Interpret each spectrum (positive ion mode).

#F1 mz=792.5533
TOP (above 60% of base peak)	651.536 [C43H71O4+ (C2H8NO4P lost)]
HIGH (25-60%)	652.539
MID (5-25%)	120.966, 131.084, 311.307, 342.163, 421.829, 455.127, 479.185, 506.391, 649.522 [C43H69O4+ (C2H10NO4P lost)], 653.541, 735.364, 792.549 [C45H79NO8P+ (precursor)]
Annotation: PE 40:6, C45H78NO8P, [M+H]+; phosphatidylethanolamine by its class-specific fragments. RT = 445 s

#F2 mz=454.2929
TOP (above 60% of base peak)	313.273 [C19H37O3+ (C2H8NO4P lost)]
MID (5-25%)	81.071, 112.999 [CH6O4P+], 116.071 [C5H10NO2+], 121.100, 184.081, 264.099, 282.279 [C18H36NO+ (C3H9O6P lost)], 282.322, 283.280, 301.264, 312.803, 314.276, 359.091
Annotation: lysophosphatidylethanolamine; LPE 16:0; C21H44NO7P; [M+H]+. The spectrum gives chain length, not branching or attachment site. RT = 405 s

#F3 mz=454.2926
TOP (above 60% of base peak)	313.274 [C19H37O3+ (C2H8NO4P lost)]
HIGH (25-60%)	97.102, 98.984 [H4O4P+], 282.278 [C18H36NO+ (C3H9O6P lost)], 314.280
MID (5-25%)	111.114, 151.160, 216.064 [C5H15NO6P+], 233.152 [C15H21O2+], 246.980, 295.194, 329.188, 357.048, 410.148
Annotation: Level 3: LPE 16:0 | C21H44NO7P | [M+H]+. RT = 407 s

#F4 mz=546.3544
TOP (above 60% of base peak)	184.073 [C5H15NO4P+]
MID (5-25%)	104.104, 109.097, 125.001 [C2H6O4P+], 126.003, 172.952, 194.999, 216.976, 221.151, 311.187, 363.284, 448.118, 467.211, 546.351 [C28H53NO7P+ (precursor)]
Annotation: Ion formula C28H53NO7P+; adduct and structure open. Likely class: Glycerophospholipids. RT = 409 s

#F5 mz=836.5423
TOP (above 60% of base peak)	651.533
HIGH (25-60%)	652.535
MID (5-25%)	91.053, 106.006, 109.063, 146.110, 157.018, 184.073, 213.162, 341.306 [C21H41O3+], 373.210, 651.691, 653.541, 816.488
Annotation: PS 40:6, C46H78NO10P, [M+H]+; phosphatidylserine by its class-specific fragments. RT = 508 s

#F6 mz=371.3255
TOP (above 60% of base peak)	268.263 [C17H34NO+ (C4H9NO2 lost)]
HIGH (25-60%)	269.265
MID (5-25%)	86.081, 95.084, 97.996, 109.099, 111.115, 124.085, 143.143 [C9H19O+], 179.136, 211.204, 218.041, 239.056, 267.983
Annotation: Ion formula C21H43N2O3+; adduct and structure open. RT = 367 s

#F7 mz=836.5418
TOP (above 60% of base peak)	651.535
HIGH (25-60%)	652.537
MID (5-25%)	113.130, 121.103, 137.096 [C9H13O+], 149.097, 184.071, 185.080 [C9H13O4+], 191.138, 306.917, 514.114, 526.323, 653.547 [C43H73O4+ (C3H6NO6P lost)], 700.143
Annotation: Fragments are those of a phosphatidylserine. Mass fits PS 40:6, C46H78NO10P, as [M+H]+. RT = 444 s

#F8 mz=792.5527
TOP (above 60% of base peak)	651.535 [C43H71O4+ (C2H8NO4P lost)], 652.536
HIGH (25-60%)	653.536
MID (5-25%)	83.084, 157.100, 164.011 [C4H7NO4P+], 184.070, 185.077, 310.313, 354.278, 355.279, 651.462 [C37H66NO6P+•], 651.649, 790.535
Annotation: Ion formula C45H79NO8P+; adduct and structure open. Likely class: Glycerophospholipids. RT = 474 s

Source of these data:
Species: Mus musculus
Instrument: maXis
Sample: extract: methanol-water (1:1); genotype: specific pathogen free; sex: female; method: extraction methanol-water (1:1); C18 positive ESI; health: healthy
Dataset: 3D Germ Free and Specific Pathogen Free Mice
